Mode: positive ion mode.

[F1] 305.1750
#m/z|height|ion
107.0856|279|C8H11+
109.0649|216|C7H9O+
125.0963|279|C8H13O+
153.0911|238|C9H13O2+
163.0755|614|C10H11O2+
195.1018|345|C11H15O3+
259.1700|263|C17H23O2+ loss of CH2O2
287.1645|647|C18H23O3+ loss of H2O
287.2005|208|
305.1740|999|C18H25O4+ precursor
Assignment: Composition C18H25O4+; not identified further. Eluted at 9.2 min.

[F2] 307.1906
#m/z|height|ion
95.0857|135|C7H11+
109.1014|128|C8H13+
119.0858|125|C9H11+
121.1013|113|C9H13+
133.1013|110|C10H13+
247.1684|204|
261.1855|147|C17H25O2+ loss of CH2O2
271.1695|145|C18H23O2+ loss of 2 H2O
289.1802|305|C18H25O3+ loss of H2O
307.1896|999|C18H27O4+ precursor
Assignment: Composition C18H27O4+; not identified further. Eluted at 9.3 min.

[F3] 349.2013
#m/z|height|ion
95.0857|366|C7H11+
107.0857|457|C8H11+
119.0857|414|C9H11+
133.1014|400|C10H13+
257.1541|461|C17H21O2+ loss of C3H8O3
285.1853|491|C19H25O2+ loss of CH2O2 + H2O
303.1961|409|C19H27O3+ loss of CH2O2
313.1804|385|C20H25O3+ loss of 2 H2O
331.1909|671|C20H27O4+ loss of H2O
349.2020|999|C20H29O5+ precursor
Assignment: C20H29O5+; most likely C20H28O5 as [M+H]+. No structure assigned. Eluted at 9.3 min.

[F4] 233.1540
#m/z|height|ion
131.0856|81|C10H11+
135.0805|30|
149.0962|58|C10H13O+ loss of C5H8O
159.0806|141|C11H11O+ loss of C4H10O
163.0755|133|C10H11O2+ loss of C5H10
177.0911|999|C11H13O2+ loss of C4H8
187.1482|32|
191.1067|33|
215.1432|51|C15H19O+ loss of H2O
233.1539|433|C15H21O2+ precursor
Assignment: Composition C15H21O2+; not identified further. Eluted at 9.4 min.

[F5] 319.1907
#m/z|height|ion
81.0701|180|C6H9+
95.0856|180|C7H11+
119.0856|180|C9H11+
159.1173|183|C12H15+
255.1748|215|C18H23O+ loss of CH2O2 + H2O
273.1854|359|C18H25O2+ loss of CH2O2
283.1698|194|C19H23O2+ loss of 2 H2O
287.1642|233|C18H23O3+ loss of CH4O
301.1804|398|C19H25O3+ loss of H2O
319.1902|999|C19H27O4+ precursor
Assignment: Composition C19H27O4+; not identified further. Eluted at 9.4 min.

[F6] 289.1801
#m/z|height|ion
88.0759|248|
145.1013|222|C11H13+
149.0599|221|C9H9O2+
159.1171|178|C12H15+
171.1171|264|C13H15+
229.1591|247|C16H21O+ loss of C2H4O2
243.1746|227|C17H23O+ loss of CH2O2
271.1341|175|
271.1699|545|C18H23O2+ loss of H2O
289.1802|999|C18H25O3+ precursor
Assignment: Composition C18H25O3+; not identified further. Eluted at 9.4 min.

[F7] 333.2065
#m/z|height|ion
81.0701|246|C6H9+
95.0856|243|C7H11+
107.0857|271|C8H11+
119.0857|221|C9H11+
149.0963|360|C10H13O+
269.1903|228|C19H25O+ loss of CH2O2 + H2O
287.2006|345|C19H27O2+ loss of CH2O2
297.1853|267|
315.1957|519|C20H27O3+ loss of H2O
333.2058|999|C20H29O4+ precursor
Assignment: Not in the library, but it fragments like 9-hydroxy-1,4a-dimethyl-7-propan-2-yl-2,3,4,9,10,10a-hexahydrophenanthrene-1-carboxylic acid (CC(C)c1ccc2c(c1)C(O)CC1C(C)(C(=O)O)CCCC21C) offset by +15.9949 = +O. That gives C20H28O4 ([M+H]+). Treat the relationship as a lead only. Eluted at 9.4 min.

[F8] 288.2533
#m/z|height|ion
85.1013|10|
88.0757|499|C4H10NO+
95.0855|17|
106.0862|999|C4H12NO2+
109.1011|10|
227.2005|223|C14H27O2+ loss of C2H7NO
270.2427|37|
288.2532|154|C16H34NO3+ precursor
Assignment: Lauryl diethanolamide, CCCCCCCCCCCC(=O)N(CCO)CCO or a close isomer (C16H33NO3, [M+H]+). Class: Fatty Acyls. Eluted at 9.7 min.
Chance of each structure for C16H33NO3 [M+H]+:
- Lauryl diethanolamide, CCCCCCCCCCCC(=O)N(CCO)CCO (16%)
- none of these (84%)

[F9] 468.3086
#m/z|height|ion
86.0965|171|C5H12N+
104.1070|826|C5H14NO+
124.9998|69|C2H6O4P+
184.0733|999|C5H15NO4P+
258.1101|12|
285.2422|33|
450.2979|82|C22H45NO6P+ loss of H2O
468.3086|194|C22H47NO7P+ precursor
Assignment: [M+H]+ of LPC 14:0, C22H46NO7P (rule-based lipid annotation). The spectrum gives chain length, not branching or attachment site. Eluted at 9.7 min.

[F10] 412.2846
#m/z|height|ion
93.0700|348|C7H9+
95.0856|255|C7H11+
96.0808|494|C6H10N+
107.0856|240|C8H11+
112.0758|999|C6H10NO+
119.0856|395|C9H11+
147.1168|238|C11H15+
204.1020|342|C12H14NO2+
269.1903|279|C19H25O+
394.2751|575|C26H36NO2+ loss of H2O
Assignment: Composition C26H38NO3+; not identified further. Eluted at 9.7 min.

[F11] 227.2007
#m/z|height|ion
83.0857|313|C6H11+
95.0856|999|C7H11+
107.0856|466|C8H11+
109.1013|995|C8H13+
121.1012|668|C9H13+
123.1168|562|C9H15+
135.1168|550|
149.1326|569|C11H17+ loss of C3H10O2
151.1482|942|C11H19+ loss of C3H8O2
191.1795|809|C14H23+ loss of 2 H2O
Assignment: Composition C14H27O2+; not identified further. Eluted at 9.8 min.

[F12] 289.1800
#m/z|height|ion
81.0701|167|C6H9+
95.0856|234|C7H11+
119.0856|208|C9H11+
133.1012|197|C10H13+
145.1013|182|C11H13+
171.1170|175|C13H15+
229.1587|185|C16H21O+ loss of C2H4O2
243.1747|208|C17H23O+ loss of CH2O2
271.1695|449|C18H23O2+ loss of H2O
289.1797|999|C18H25O3+ precursor
Assignment: Composition C18H25O3+; not identified further. Eluted at 9.8 min.

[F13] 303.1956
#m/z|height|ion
95.0856|315|C7H11+
109.1013|241|
119.0856|269|C9H11+
121.1012|237|C9H13+
213.1275|271|C15H17O+ loss of C4H10O2
257.1899|239|C18H25O+ loss of CH2O2
271.1698|258|
285.1491|270|
285.1850|479|C19H25O2+ loss of H2O
303.1951|999|C19H27O3+ precursor
Assignment: Level 3: related to the [M+H]+ ion of Damsin, C=C1C(=O)OC2C1CCC(C)C1CCC(=O)C12C, with +C4H6 (+54.0470 Da). That gives C19H26O3 ([M+H]+). The formula is firmer than the structure. Eluted at 9.8 min.

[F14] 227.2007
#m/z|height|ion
81.0701|423|C6H9+
95.0856|894|C7H11+
107.0856|510|C8H11+
109.1013|999|C8H13+
121.1012|736|C9H13+
123.1169|808|C9H15+
135.1168|692|
149.1326|541|C11H17+ loss of C3H10O2
151.1482|905|C11H19+ loss of C3H8O2
191.1795|871|C14H23+ loss of 2 H2O
Assignment: Composition C14H27O2+; not identified further. Eluted at 9.9 min.

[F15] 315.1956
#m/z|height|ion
95.0856|199|C7H11+
109.1013|267|C8H13+
185.0963|177|C13H13O+
195.1170|223|C15H15+
223.1120|341|
241.1225|255|C16H17O2+ loss of C4H10O
251.1796|196|C19H23+ loss of CH2O2 + H2O
269.1902|317|C19H25O+ loss of CH2O2
297.1852|618|C20H25O2+ loss of H2O
315.1954|999|C20H27O3+ precursor
Assignment: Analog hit: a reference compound | CC(=O)OCC(=CC(=O)O)CCC1C(C=O)=CC(O)C2C(C)(C)CCCC12C | [M+H-2H2O]+ | delta -42.0106 | -C2H2O. That gives C20H27O3+. Treat the relationship as a lead only. Eluted at 9.9 min.

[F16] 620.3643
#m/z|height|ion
97.1013|407|C7H13+
125.0962|714|C8H13O+
189.1123|497|C9H17O4+
213.1122|654|C11H17O4+
227.1280|999|C12H19O4+
383.2067|556|C20H31O7+
401.2175|408|C20H33O8+
415.2330|549|C21H35O8+
429.2487|391|C22H37O8+
585.3274|462|C30H49O11+ loss of H2O + NH3
Assignment: C30H54NO12+; most likely C30H50O12 as [M+NH4]+. No structure assigned. Class: Glycerolipids. Eluted at 10.0 min.

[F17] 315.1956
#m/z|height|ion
131.0857|40|C10H11+
147.0807|41|C10H11O+
187.1120|999|C13H15O+
199.1120|90|C14H15O+
213.1277|71|C15H17O+
227.1435|69|C16H19O+ loss of C4H8O2
229.1955|88|
269.1903|110|C19H25O+ loss of CH2O2
297.1854|87|
315.1960|668|C20H27O3+ precursor
Assignment: Tentative: 1,4a-dimethyl-9-oxo-7-propan-2-yl-3,4,10,10a-tetrahydro-2H-phenanthrene-1-carboxylic acid (C20H26O3, [M+H]+), CC12CCCC(C)(C(=O)O)C1CC(=O)c1cc(C(C)C)ccc12, or a close isomer. Eluted at 10.2 min.

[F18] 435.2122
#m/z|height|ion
115.0754|311|C6H11O2+
141.0885|15|
146.9818|336|C2H5NaO4P+
203.0443|82|C6H13NaO4P+
221.0550|129|C6H15NaO5P+
321.1439|999|C12H27NaO6P+
435.2113|75|C18H37NaO8P+ precursor
Assignment: C18H37NaO8P+; most likely C18H37O8P as [M+Na]+. No structure assigned. Eluted at 10.2 min.
Chance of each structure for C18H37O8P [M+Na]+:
- bis(2-butoxyethyl) 2-(4-oxobutoxy)ethyl phosphate, CCCCOCCOP(=O)(OCCOCCCC)OCCOCCCC=O (11%)
- CCCCOCCOP(=O)(OCCOCCCC)OCCOC(=O)CCC (in silico) (8%)
- CCCCOCCOP(=O)(OCCOCCCC)OCCOC(=O)C(C)C (in silico) (3%)
- none of these (78%)

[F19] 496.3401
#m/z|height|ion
86.0965|175|C5H12N+
104.1070|818|C5H14NO+
124.9999|74|C2H6O4P+
184.0734|999|C5H15NO4P+
258.1104|12|
313.2739|28|
478.3296|76|C24H49NO6P+ loss of H2O
496.3401|185|C24H51NO7P+ precursor
Assignment: [M+H]+ of LPC 16:0, C24H50NO7P (rule-based lipid annotation). Eluted at 10.2 min.

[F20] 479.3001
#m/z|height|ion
81.0701|179|C6H9+
83.0494|280|C5H7O+
93.0700|154|C7H9+
109.1014|677|C8H13+
123.1170|146|C9H15+
145.1013|233|C11H13+
151.1120|163|C10H15O+
159.1170|158|C12H15+
193.1590|312|C13H21O+
479.2993|999|C27H43O7+ precursor
Assignment: Composition C27H43O7+; not identified further. Eluted at 10.3 min.

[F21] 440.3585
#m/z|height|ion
85.1014|173|C6H13+
89.0598|999|C4H9O2+
133.0861|643|C6H13O3+
177.1123|205|C8H17O4+
185.1538|61|C11H21O2+
195.1230|40|C8H19O5+
239.1492|41|C10H23O6+
283.1755|375|C12H27O7+
399.1777|50|
423.3320|119|C22H47O7+ loss of NH3
Assignment: C22H50NO7+; most likely C22H46O7 as [M+NH4]+. No structure assigned. Class: Organooxygen compounds. Eluted at 10.3 min.
Chance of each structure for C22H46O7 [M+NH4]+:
- CCCCCCCCCCOCCOCCOCCOCCOCCOCCO (45%)
- CC(C)CCCCCCCOCCOCCOCCOCCOCCOCCO (6%)
- none of these (49%)

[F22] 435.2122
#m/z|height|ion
146.9819|277|C2H5NaO4P+
155.0680|39|C6H12NaO3+
160.9612|92|C2H3NaO5P+
203.0445|54|C6H13NaO4P+
217.0239|42|C6H11NaO5P+
235.0345|194|C6H13NaO6P+
279.0603|17|C8H17NaO7P+
335.1234|390|C12H25NaO7P+
355.2828|33|
435.2133|999|C18H37NaO8P+ precursor
Assignment: C18H37NaO8P+; most likely C18H37O8P as [M+Na]+. No structure assigned. Class: Organic phosphoric acids and derivatives. Eluted at 10.4 min.
Chance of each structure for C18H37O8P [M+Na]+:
- bis(2-butoxyethyl) 2-(4-oxobutoxy)ethyl phosphate, CCCCOCCOP(=O)(OCCOCCCC)OCCOCCCC=O (22%)
- CCCCOCCOP(=O)(OCCOCCCC)OCC(=O)OCCCC (in silico) (12%)
- none of these (66%)

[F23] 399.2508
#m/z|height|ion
83.0858|265|C6H11+
98.9843|185|H4O4P+
101.0963|406|C6H13O+ (*CCOCCCC)
125.0000|70|C2H6O4P+
143.0106|176|C2H8O5P+
199.0732|999|C6H16O5P+
225.0890|20|C8H18O5P+
243.0996|30|C8H20O6P+
299.1623|363|C12H28O6P+ (*OP(=O)(OCCOCCCC)OCCOCCCC)
399.2512|55|C18H40O7P+ precursor
Assignment: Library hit: Tri(butoxyethyl)phosphate; C18H39O7P; [M+H]+; CCCCOCCOP(=O)(OCCOCCCC)OCCOCCCC. Belongs to Organic acids and derivatives > Organic phosphoric acids and derivatives. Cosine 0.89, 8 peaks. Eluted at 10.4 min.

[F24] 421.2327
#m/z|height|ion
120.9662|6|
141.0887|17|C6H14NaO2+
146.9819|329|C2H5NaO4P+
203.0445|66|C6H13NaO4P+
221.0552|114|C6H15NaO5P+
321.1442|310|C12H27NaO6P+
341.2660|12|
421.2330|999|C18H39NaO7P+ precursor
Assignment: Composition C18H39NaO7P+; not identified further. Class: Organic phosphoric acids and derivatives. Eluted at 10.4 min.

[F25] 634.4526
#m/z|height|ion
85.1014|213|C6H13+ (*CCCCCC)
87.0442|172|C4H7O2+
89.0599|999|C4H9O2+ (*CCOCCO)
121.0649|198|C8H9O+
133.0860|679|C6H13O3+ (*CCOCCOCCO)
147.0805|115|C10H11O+
165.0912|129|C10H13O2+
177.1124|196|C8H17O4+ (*CCOCCOCCOCCO)
247.2060|247|C17H27O+ (*CCOc1ccc(CCCCCCCCC)cc1)
291.2322|345|C19H31O2+ (*CCOCCOc1ccc(CCCCCCCCC)cc1)
Assignment: C33H60O10, seen as [M+NH4]+. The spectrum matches Nonoxynol-9, CCCCCCCCCc1ccc(OCCOCCOCCOCCOCCOCCOCCOCCOCCO)cc1 (MSI level 2). Eluted at 10.7 min.

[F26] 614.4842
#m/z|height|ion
85.1015|141|C6H13+
89.0599|432|C4H9O2+
101.0965|93|C6H13O+
104.0708|94|
115.1119|609|C7H15O+
117.0912|402|C6H13O2+
133.0861|292|C6H13O3+
173.1540|999|C10H21O2+
177.1126|103|C8H17O4+
231.1959|127|C13H27O3+
Assignment: C31H68NO10+; most likely C31H64O10 as [M+NH4]+. No structure assigned. Class: Organooxygen compounds. Eluted at 10.8 min.
Chance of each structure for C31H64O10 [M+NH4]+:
- CCCCOCC(C)OCC(C)OCC(C)OCC(C)OCC(C)OCC(C)OCC(C)OCC(C)OCC(C)O (43%)
- CCCCOC(C)COC(C)COC(C)COC(C)COC(C)COC(C)COC(C)COC(C)COC(C)CO (14%)
- none of these (43%)

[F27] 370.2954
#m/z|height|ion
85.1013|224|C6H13+
89.0598|364|
93.0700|100|C7H9+
121.0649|850|C8H9O+
133.0860|220|
139.0755|82|C8H11O2+
165.0912|620|C10H13O2+
203.0469|586|
227.1281|999|C12H19O4+
329.1879|335|
Assignment: C21H40NO4+; most likely C21H36O4 as [M+NH4]+. No structure assigned. Class: Phenol ethers. Eluted at 10.8 min.
Chance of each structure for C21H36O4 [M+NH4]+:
- CCCCCCC(C)(C)c1ccc(OCCOCCOCCO)cc1 (29%)
- none of these (71%)

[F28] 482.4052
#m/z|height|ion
85.1014|337|C6H13+
87.0442|44|C4H7O2+
89.0599|999|
99.1169|47|C7H15+
133.0861|684|
177.1123|233|
195.1229|41|C8H19O5+
239.1490|43|C10H23O6+
283.1755|315|C12H27O7+
465.3794|285|C25H53O7+ loss of NH3
Assignment: C25H56NO7+; most likely C25H52O7 as [M+NH4]+. No structure assigned. Class: Organooxygen compounds. Eluted at 10.9 min.
Chance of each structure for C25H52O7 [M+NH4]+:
- CCCCCCCCCCCCCOCCOCCOCCOCCOCCOCCO (30%)
- CC(C)CCCCCCCCCCOCCOCCOCCOCCOCCOCCO (9%)
- none of these (61%)

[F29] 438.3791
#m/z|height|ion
85.1014|393|C6H13+
87.0443|44|C4H7O2+
89.0599|999|
99.1169|45|C7H15+
111.1170|40|C8H15+
133.0861|739|
151.0967|58|C6H15O4+
177.1124|137|
239.1493|496|C10H23O6+
421.3531|378|C23H49O6+ loss of NH3
Assignment: C23H52NO6+; most likely C23H48O6 as [M+NH4]+. No structure assigned. Class: Organooxygen compounds. Eluted at 10.9 min.
Chance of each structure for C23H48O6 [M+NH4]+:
- 2-[2-[2-[2-(2-tridecoxyethoxy)ethoxy]ethoxy]ethoxy]ethanol, CCCCCCCCCCCCCOCCOCCOCCOCCOCCO (30%)
- none of these (70%)

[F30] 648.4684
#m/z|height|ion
85.1014|229|C6H13+
87.0443|171|C4H7O2+
89.0599|999|
121.0649|248|C8H9O+
133.0861|713|
147.0806|121|C10H11O+
165.0913|144|C10H13O2+
177.1127|203|
261.2217|177|C18H29O+
305.2480|324|C20H33O2+
Assignment: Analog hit: Nonoxynol-9 | CCCCCCCCCc1ccc(OCCOCCOCCOCCOCCOCCOCCOCCOCCO)cc1 | [M+NH4]+ | delta +14.0157 | +CH2. Likely C34H62O10, observed as [M+NH4]+. Suggests one more CH2 (methylated form or homolog). Eluted at 10.9 min.

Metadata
Source given for the study: environmental samples
Acquired on: Q Exactive
Material: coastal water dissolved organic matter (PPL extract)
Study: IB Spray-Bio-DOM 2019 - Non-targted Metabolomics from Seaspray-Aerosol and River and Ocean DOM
